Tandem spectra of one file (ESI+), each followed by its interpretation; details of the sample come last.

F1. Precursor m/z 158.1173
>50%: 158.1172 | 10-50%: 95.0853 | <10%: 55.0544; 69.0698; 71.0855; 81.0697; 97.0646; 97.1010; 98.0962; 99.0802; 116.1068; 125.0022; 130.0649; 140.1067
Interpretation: C8H16NO2+; most likely C8H15NO2 as [M+H]+. No structure assigned. Observed at 2.1 min.
Peaks:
55.0544 C4H7+
69.0698 C5H9+
71.0855 C5H11+
81.0697 C6H9+
95.0853 C7H11+
97.0646 C6H9O+
97.1010 C7H13+
98.0962 C6H12N+
99.0802 C6H11O+
116.1068 C6H14NO+
140.1067 C8H14NO+
158.1172 C8H16NO2+ (precursor)

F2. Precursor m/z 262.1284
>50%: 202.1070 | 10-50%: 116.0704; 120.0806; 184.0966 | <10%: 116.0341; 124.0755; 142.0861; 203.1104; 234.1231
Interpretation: C11H20NO6+; most likely C11H19NO6 as [M+H]+. No structure assigned. Likely class: Carboxylic acids and derivatives. Observed at 2.4 min.
Peaks:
116.0341 C4H6NO3+
116.0704 C5H10NO2+
120.0806 C8H10N+
124.0755 C7H10NO+
142.0861 C7H12NO2+
184.0966 C9H14NO3+
202.1070 C9H16NO4+
Ranked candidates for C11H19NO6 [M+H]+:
CC(=O)OCC(C)(C)C(O)C(=O)NCCC(=O)O (in silico): 0.12
CC(=O)OC(=O)CCNC(=O)C(O)C(C)(C)CO: 0.05
none of these: 0.83

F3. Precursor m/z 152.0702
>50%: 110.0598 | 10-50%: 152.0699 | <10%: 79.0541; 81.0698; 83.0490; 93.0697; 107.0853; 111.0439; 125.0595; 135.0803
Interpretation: The ion is C8H10NO2+. Observed at 1.9 min.
Peaks:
79.0541 C6H7+
81.0698 C6H9+
83.0490 C5H7O+
93.0697 C7H9+
110.0598 C6H8NO+
111.0439 C6H7O2+
125.0595 C7H9O2+
152.0699 C8H10NO2+ (precursor)

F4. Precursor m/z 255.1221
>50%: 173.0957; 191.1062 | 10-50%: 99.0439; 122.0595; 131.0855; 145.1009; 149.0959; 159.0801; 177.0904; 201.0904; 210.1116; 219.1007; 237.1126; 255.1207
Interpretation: C13H19O5+; most likely C13H18O5 as [M+H]+. No structure assigned. Observed at 2.2 min.
Peaks:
99.0439 C5H7O2+
131.0855 C10H11+
145.1009 C11H13+
149.0959 C10H13O+
159.0801 C11H11O+
173.0957 C12H13O+
177.0904 C11H13O2+
191.1062 C12H15O2+
201.0904 C13H13O2+
219.1007 C13H15O3+
237.1126 C13H17O4+
255.1207 C13H19O5+ (precursor)

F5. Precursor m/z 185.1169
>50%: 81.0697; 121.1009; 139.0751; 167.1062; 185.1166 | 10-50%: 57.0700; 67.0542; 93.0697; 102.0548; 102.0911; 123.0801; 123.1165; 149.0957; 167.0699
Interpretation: C10H17O3+; most likely C10H16O3 as [M+H]+. No structure assigned. Observed at 2.2 min.
Peaks:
57.0700 C4H9+
67.0542 C5H7+
81.0697 C6H9+
93.0697 C7H9+
123.0801 C8H11O+
123.1165 C9H15+
139.0751 C8H11O2+
149.0957 C10H13O+
167.1062 C10H15O2+
185.1166 C10H17O3+ (precursor)

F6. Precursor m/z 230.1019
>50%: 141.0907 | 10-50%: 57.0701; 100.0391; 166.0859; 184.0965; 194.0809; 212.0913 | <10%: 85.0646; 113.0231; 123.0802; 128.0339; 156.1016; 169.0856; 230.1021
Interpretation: C10H16NO5+; most likely C10H15NO5 as [M+H]+. No structure assigned. Observed at 2.2 min.
Peaks:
57.0701 C4H9+
85.0646 C5H9O+
100.0391 C4H6NO2+
113.0231 C5H5O3+
123.0802 C8H11O+
128.0339 C5H6NO3+
141.0907 C8H13O2+
156.1016 C8H14NO2+
166.0859 C9H12NO2+
169.0856 C9H13O3+
184.0965 C9H14NO3+
194.0809 C10H12NO3+
212.0913 C10H14NO4+
230.1021 C10H16NO5+ (precursor)

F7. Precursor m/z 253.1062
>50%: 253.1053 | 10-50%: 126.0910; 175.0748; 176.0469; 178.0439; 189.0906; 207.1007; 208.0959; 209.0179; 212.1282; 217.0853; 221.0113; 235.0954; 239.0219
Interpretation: Level 4: C13H16O5 | [M+H]+. Observed at 1.8 min.
Peaks:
175.0748 C11H11O2+
176.0469 C10H8O3+•
189.0906 C12H13O2+
207.1007 C12H15O3+
217.0853 C13H13O3+
235.0954 C13H15O4+
253.1053 C13H17O5+ (precursor)

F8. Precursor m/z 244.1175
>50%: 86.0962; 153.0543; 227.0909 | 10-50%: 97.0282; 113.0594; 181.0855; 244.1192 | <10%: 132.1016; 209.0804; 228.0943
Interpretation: The ion is C11H18NO5+. Observed at 2.4 min.
Peaks:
97.0282 C5H5O2+
113.0594 C6H9O2+
153.0543 C8H9O3+
181.0855 C10H13O3+
209.0804 C11H13O4+
227.0909 C11H15O5+
244.1192 C11H18NO5+ (precursor)

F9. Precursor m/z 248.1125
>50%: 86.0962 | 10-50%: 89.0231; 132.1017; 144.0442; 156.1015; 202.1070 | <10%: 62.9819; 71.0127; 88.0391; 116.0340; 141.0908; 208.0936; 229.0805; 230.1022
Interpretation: C10H18NO6+; most likely C10H17NO6 as [M+H]+. No structure assigned. Likely class: Carboxylic acids and derivatives. Observed at 1.9 min.
Peaks:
71.0127 C3H3O2+
86.0962 C5H12N+
88.0391 C3H6NO2+
89.0231 C3H5O3+
116.0340 C4H6NO3+
132.1017 C6H14NO2+
141.0908 C8H13O2+
144.0442 C9H6NO+
156.1015 C8H14NO2+
202.1070 C9H16NO4+
230.1022 C10H16NO5+

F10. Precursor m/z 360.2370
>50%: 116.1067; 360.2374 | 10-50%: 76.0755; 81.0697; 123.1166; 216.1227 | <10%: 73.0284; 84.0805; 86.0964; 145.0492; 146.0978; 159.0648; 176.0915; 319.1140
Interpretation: C18H34NO6+; most likely C18H33NO6 as [M+H]+. No structure assigned. Observed at 2.1 min.
Peaks:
73.0284 C3H5O2+
76.0755 C3H10NO+
81.0697 C6H9+
84.0805 C5H10N+
86.0964 C5H12N+
116.1067 C6H14NO+
123.1166 C9H15+
145.0492 C6H9O4+
159.0648 C7H11O4+
176.0915 C7H14NO4+
216.1227 C10H18NO4+
360.2374 C18H34NO6+ (precursor)

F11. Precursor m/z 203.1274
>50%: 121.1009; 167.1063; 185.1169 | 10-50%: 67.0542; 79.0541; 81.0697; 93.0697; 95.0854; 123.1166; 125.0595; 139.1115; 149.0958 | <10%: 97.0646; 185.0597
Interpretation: The ion is C10H19O4+. Observed at 1.9 min.
Peaks:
67.0542 C5H7+
79.0541 C6H7+
81.0697 C6H9+
93.0697 C7H9+
95.0854 C7H11+
97.0646 C6H9O+
123.1166 C9H15+
125.0595 C7H9O2+
139.1115 C9H15O+
149.0958 C10H13O+
167.1063 C10H15O2+
185.1169 C10H17O3+

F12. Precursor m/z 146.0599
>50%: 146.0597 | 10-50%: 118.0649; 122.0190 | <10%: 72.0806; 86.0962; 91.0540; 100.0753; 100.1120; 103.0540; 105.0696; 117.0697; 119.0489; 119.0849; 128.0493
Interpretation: The ion is C9H8NO+. Observed at 2.1 min.
Peaks:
91.0540 C7H7+
103.0540 C8H7+
118.0649 C8H8N+
119.0489 C8H7O+
128.0493 C9H6N+
146.0597 C9H8NO+ (precursor)

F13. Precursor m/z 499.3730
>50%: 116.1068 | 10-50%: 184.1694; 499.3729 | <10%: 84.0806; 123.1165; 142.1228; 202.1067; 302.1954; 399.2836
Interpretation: C27H51N2O6+; most likely C27H50N2O6 as [M+H]+. No structure assigned. Observed at 2.1 min.
Peaks:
84.0806 C5H10N+
116.1068 C6H14NO+
123.1165 C9H15+
142.1228 C8H16NO+
184.1694 C11H22NO+
202.1067 C9H16NO4+
302.1954 C15H28NO5+
399.2836 C21H39N2O5+
499.3729 C27H51N2O6+ (precursor)

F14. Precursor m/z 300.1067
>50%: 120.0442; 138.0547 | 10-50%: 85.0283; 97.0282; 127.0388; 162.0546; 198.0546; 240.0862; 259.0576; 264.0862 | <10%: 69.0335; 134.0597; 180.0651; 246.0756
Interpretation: C13H18NO7+; most likely C13H17NO7 as [M+H]+. No structure assigned. Observed at 2.2 min.
Peaks:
69.0335 C4H5O+
85.0283 C4H5O2+
97.0282 C5H5O2+
120.0442 C7H6NO+
127.0388 C6H7O3+
134.0597 C8H8NO+
138.0547 C7H8NO2+
162.0546 C9H8NO2+
180.0651 C9H10NO3+
198.0546 C12H8NO2+
240.0862 C11H14NO5+
246.0756 C13H12NO4+
264.0862 C13H14NO5+
Ranked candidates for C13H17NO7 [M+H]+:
O=C(O)c1ccccc1NC1OC(CO)C(O)C(O)C1O: 0.36
anthraniloyl-O-glucose, Nc1ccccc1C(=O)OC1OC(CO)C(O)C(O)C1O: 0.05
none of these: 0.59

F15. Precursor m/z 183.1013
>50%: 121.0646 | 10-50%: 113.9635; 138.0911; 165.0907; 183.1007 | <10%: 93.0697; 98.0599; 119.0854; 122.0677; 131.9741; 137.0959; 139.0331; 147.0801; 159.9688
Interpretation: The ion is C10H15O3+. Observed at 2.4 min.
Peaks:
93.0697 C7H9+
119.0854 C9H11+
121.0646 C8H9O+
137.0959 C9H13O+
147.0801 C10H11O+
165.0907 C10H13O2+
183.1007 C10H15O3+ (precursor)

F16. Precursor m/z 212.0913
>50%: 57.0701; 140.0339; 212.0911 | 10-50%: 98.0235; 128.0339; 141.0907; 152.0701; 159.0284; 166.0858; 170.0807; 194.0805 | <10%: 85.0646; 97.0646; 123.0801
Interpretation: The ion is C10H14NO4+. Observed at 2.1 min.
Peaks:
57.0701 C4H9+
85.0646 C5H9O+
97.0646 C6H9O+
98.0235 C4H4NO2+
123.0801 C8H11O+
128.0339 C5H6NO3+
140.0339 C6H6NO3+
141.0907 C8H13O2+
152.0701 C8H10NO2+
166.0858 C9H12NO2+
170.0807 C8H12NO3+
194.0805 C10H12NO3+
212.0911 C10H14NO4+ (precursor)

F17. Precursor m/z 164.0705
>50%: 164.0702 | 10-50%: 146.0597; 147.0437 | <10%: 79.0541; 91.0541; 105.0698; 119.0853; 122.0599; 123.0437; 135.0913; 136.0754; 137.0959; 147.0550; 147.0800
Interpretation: Ion formula probably C9H10NO2+. Observed at 2.1 min.
Peaks:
79.0541 C6H7+
91.0541 C7H7+
105.0698 C8H9+
122.0599 C7H8NO+
123.0437 C7H7O2+
136.0754 C8H10NO+
146.0597 C9H8NO+
147.0437 C9H7O2+
164.0702 C9H10NO2+ (precursor)

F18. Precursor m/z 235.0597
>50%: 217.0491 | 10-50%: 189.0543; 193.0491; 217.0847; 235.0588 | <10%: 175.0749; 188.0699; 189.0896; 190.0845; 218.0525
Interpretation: The ion is C12H11O5+. Observed at 2.3 min.
Peaks:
189.0543 C11H9O3+
193.0491 C10H9O4+
217.0491 C12H9O4+
235.0588 C12H11O5+ (precursor)

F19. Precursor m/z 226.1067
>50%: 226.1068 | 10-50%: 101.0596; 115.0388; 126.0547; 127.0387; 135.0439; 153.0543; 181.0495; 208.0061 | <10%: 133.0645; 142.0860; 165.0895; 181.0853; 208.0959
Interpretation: C11H16NO4+; most likely C11H15NO4 as [M+H]+. No structure assigned. Observed at 2.2 min.
Peaks:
101.0596 C5H9O2+
115.0388 C5H7O3+
126.0547 C6H8NO2+
127.0387 C6H7O3+
133.0645 C9H9O+
135.0439 C8H7O2+
142.0860 C7H12NO2+
153.0543 C8H9O3+
181.0495 C9H9O4+
181.0853 C10H13O3+
208.0959 C11H14NO3+
226.1068 C11H16NO4+ (precursor)

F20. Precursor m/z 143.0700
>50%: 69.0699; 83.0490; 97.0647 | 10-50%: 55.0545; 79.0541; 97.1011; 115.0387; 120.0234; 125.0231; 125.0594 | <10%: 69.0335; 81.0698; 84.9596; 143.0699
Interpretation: The ion is C7H11O3+. Observed at 2.4 min.
Peaks:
55.0545 C4H7+
69.0335 C4H5O+
69.0699 C5H9+
79.0541 C6H7+
81.0698 C6H9+
83.0490 C5H7O+
97.0647 C6H9O+
115.0387 C5H7O3+
125.0594 C7H9O2+
143.0699 C7H11O3+ (precursor)

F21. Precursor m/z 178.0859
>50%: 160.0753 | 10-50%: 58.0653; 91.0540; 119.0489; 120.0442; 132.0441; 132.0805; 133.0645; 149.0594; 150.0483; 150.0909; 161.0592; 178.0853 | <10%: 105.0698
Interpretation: The ion is C10H12NO2+. Observed at 2.3 min.
Peaks:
58.0653 C3H8N+
91.0540 C7H7+
105.0698 C8H9+
119.0489 C8H7O+
120.0442 C7H6NO+
132.0441 C8H6NO+
132.0805 C9H10N+
133.0645 C9H9O+
149.0594 C9H9O2+
150.0909 C9H12NO+
160.0753 C10H10NO+
161.0592 C10H9O2+
178.0853 C10H12NO2+ (precursor)
Ranked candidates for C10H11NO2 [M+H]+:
5-Hydroxytryptophol, OCCc1c[nH]c2ccc(O)cc12: 0.11
2-(1H-indol-3-yl)ethane-1,1-diol, OC(O)Cc1c[nH]c2ccccc12: 0.04
none of these: 0.85

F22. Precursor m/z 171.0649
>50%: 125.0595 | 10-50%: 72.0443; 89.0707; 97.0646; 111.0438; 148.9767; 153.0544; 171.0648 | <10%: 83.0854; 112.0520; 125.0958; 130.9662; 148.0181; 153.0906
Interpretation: C8H11O4+; most likely C8H10O4 as [M+H]+. No structure assigned. Observed at 2.4 min.
Peaks:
83.0854 C6H11+
97.0646 C6H9O+
111.0438 C6H7O2+
125.0595 C7H9O2+
153.0544 C8H9O3+
171.0648 C8H11O4+ (precursor)
Ranked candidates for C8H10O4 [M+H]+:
Penicillic acid, C=C(C)C(=O)C(=CC(=O)O)OC: 0.08
5-hydroxy-4-methoxy-5-prop-1-en-2-ylfuran-2-one, C=C(C)C1(O)OC(=O)C=C1OC: 0.06
none of these: 0.86

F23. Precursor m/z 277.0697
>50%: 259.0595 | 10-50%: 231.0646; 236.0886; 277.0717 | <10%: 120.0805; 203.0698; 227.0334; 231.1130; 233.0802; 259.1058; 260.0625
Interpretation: C14H13O6+; most likely C14H12O6 as [M+H]+. No structure assigned. Observed at 2.1 min.
Peaks:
203.0698 C12H11O3+
227.0334 C13H7O4+
231.0646 C13H11O4+
233.0802 C13H13O4+
259.0595 C14H11O5+
277.0717 C14H13O6+ (precursor)

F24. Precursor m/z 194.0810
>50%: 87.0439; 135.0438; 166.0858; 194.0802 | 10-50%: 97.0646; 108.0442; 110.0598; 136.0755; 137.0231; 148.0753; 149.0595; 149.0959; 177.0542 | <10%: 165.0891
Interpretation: The ion is C10H12NO3+. Observed at 2.1 min.
Peaks:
87.0439 C4H7O2+
97.0646 C6H9O+
108.0442 C6H6NO+
110.0598 C6H8NO+
135.0438 C8H7O2+
136.0755 C8H10NO+
137.0231 C7H5O3+
148.0753 C9H10NO+
149.0595 C9H9O2+
166.0858 C9H12NO2+
177.0542 C10H9O3+
194.0802 C10H12NO3+ (precursor)

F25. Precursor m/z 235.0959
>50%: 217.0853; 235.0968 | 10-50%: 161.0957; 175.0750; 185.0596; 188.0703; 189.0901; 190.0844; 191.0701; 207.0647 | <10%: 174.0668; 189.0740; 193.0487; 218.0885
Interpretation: C13H15O4+; most likely C13H14O4 as [M+H]+. No structure assigned. Observed at 2.0 min.
Peaks:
161.0957 C11H13O+
175.0750 C11H11O2+
185.0596 C12H9O2+
189.0901 C12H13O2+
191.0701 C11H11O3+
193.0487 C10H9O4+
207.0647 C11H11O4+
217.0853 C13H13O3+
235.0968 C13H15O4+ (precursor)

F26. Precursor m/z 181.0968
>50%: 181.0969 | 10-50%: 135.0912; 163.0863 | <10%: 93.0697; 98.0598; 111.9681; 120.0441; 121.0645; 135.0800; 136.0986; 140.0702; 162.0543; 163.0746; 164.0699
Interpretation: The ion is C9H13N2O2+. Observed at 2.2 min.
Peaks:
93.0697 C7H9+
98.0598 C5H8NO+
120.0441 C7H6NO+
121.0645 C8H9O+
135.0912 C8H11N2+
136.0986 C8H12N2+•
140.0702 C7H10NO2+
163.0863 C9H11N2O+
164.0699 C9H10NO2+
181.0969 C9H13N2O2+ (precursor)

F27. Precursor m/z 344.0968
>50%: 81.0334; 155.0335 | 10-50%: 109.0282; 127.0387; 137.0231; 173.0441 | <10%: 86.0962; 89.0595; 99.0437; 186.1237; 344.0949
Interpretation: The ion is C14H18NO9+. Observed at 2.3 min.
Peaks:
81.0334 C5H5O+
89.0595 C4H9O2+
99.0437 C5H7O2+
109.0282 C6H5O2+
127.0387 C6H7O3+
137.0231 C7H5O3+
155.0335 C7H7O4+
173.0441 C7H9O5+
344.0949 C14H18NO9+ (precursor)

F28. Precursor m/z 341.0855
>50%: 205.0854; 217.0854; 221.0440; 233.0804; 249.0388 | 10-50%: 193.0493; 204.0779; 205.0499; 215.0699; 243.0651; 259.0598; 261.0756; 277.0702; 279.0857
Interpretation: C15H17O9+; most likely C15H16O9 as [M+H]+. No structure assigned. Observed at 2.0 min.
Peaks:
193.0493 C10H9O4+
204.0779 C12H12O3+•
205.0499 C11H9O4+
205.0854 C12H13O3+
215.0699 C13H11O3+
217.0854 C13H13O3+
221.0440 C11H9O5+
233.0804 C13H13O4+
243.0651 C14H11O4+
249.0388 C12H9O6+
259.0598 C14H11O5+
261.0756 C14H13O5+
277.0702 C14H13O6+
279.0857 C14H15O6+

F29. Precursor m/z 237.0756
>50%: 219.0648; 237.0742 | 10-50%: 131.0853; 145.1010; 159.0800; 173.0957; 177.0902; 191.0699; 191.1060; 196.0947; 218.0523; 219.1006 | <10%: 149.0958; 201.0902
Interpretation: C12H13O5+; most likely C12H12O5 as [M+H]+. No structure assigned. Observed at 2.2 min.
Peaks:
131.0853 C10H11+
149.0958 C10H13O+
159.0800 C11H11O+
191.0699 C11H11O3+
219.0648 C12H11O4+
237.0742 C12H13O5+ (precursor)

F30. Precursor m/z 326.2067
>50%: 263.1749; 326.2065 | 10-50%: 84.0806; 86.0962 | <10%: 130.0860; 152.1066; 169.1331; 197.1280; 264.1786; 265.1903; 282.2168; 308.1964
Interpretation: The ion is C16H28N3O4+. Likely class: Carboxylic acids and derivatives. Observed at 2.4 min.
Peaks:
84.0806 C5H10N+
86.0962 C5H12N+
130.0860 C6H12NO2+
152.1066 C9H14NO+
169.1331 C9H17N2O+
197.1280 C10H17N2O2+
263.1749 C15H23N2O2+
265.1903 C15H25N2O2+
282.2168 C15H28N3O2+
308.1964 C16H26N3O3+
326.2065 C16H28N3O4+ (precursor)

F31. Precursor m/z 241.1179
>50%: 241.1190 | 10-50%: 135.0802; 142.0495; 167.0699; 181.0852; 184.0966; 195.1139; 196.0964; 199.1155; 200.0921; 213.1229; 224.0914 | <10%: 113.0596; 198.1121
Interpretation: The ion is C11H17N2O4+. Observed at 2.2 min.
Peaks:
113.0596 C6H9O2+
135.0802 C9H11O+
142.0495 C6H8NO3+
167.0699 C9H11O3+
181.0852 C10H13O3+
184.0966 C9H14NO3+
196.0964 C10H14NO3+
198.1121 C10H16NO3+
200.0921 C9H14NO4+
213.1229 C10H17N2O3+
224.0914 C11H14NO4+
241.1190 C11H17N2O4+ (precursor)

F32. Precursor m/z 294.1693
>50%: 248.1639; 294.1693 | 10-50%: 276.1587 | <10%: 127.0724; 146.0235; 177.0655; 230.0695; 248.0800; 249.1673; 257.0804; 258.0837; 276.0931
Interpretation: The ion is C16H24NO4+. Observed at 2.3 min.
Peaks:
248.1639 C15H22NO2+
276.1587 C16H22NO3+
294.1693 C16H24NO4+ (precursor)

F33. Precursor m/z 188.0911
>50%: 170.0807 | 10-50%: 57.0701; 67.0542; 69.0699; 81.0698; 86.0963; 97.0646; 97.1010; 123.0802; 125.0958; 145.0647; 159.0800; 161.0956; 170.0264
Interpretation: The ion is C8H14NO4+. Observed at 2.0 min.
Peaks:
57.0701 C4H9+
67.0542 C5H7+
69.0699 C5H9+
81.0698 C6H9+
86.0963 C5H12N+
97.0646 C6H9O+
97.1010 C7H13+
170.0807 C8H12NO3+

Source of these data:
Species: Alternaria
Instrument: Q Exactive
Study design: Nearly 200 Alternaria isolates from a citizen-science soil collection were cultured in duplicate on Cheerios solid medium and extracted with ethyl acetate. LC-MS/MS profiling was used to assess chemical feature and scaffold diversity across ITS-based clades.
Time: 3 weeks
Material: fungal culture extract
Extract: ethyl acetate
Method: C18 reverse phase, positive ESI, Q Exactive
Study: Chemical and Genetic Fungal Diversity
Tags: LCMS, ALTERNARIA
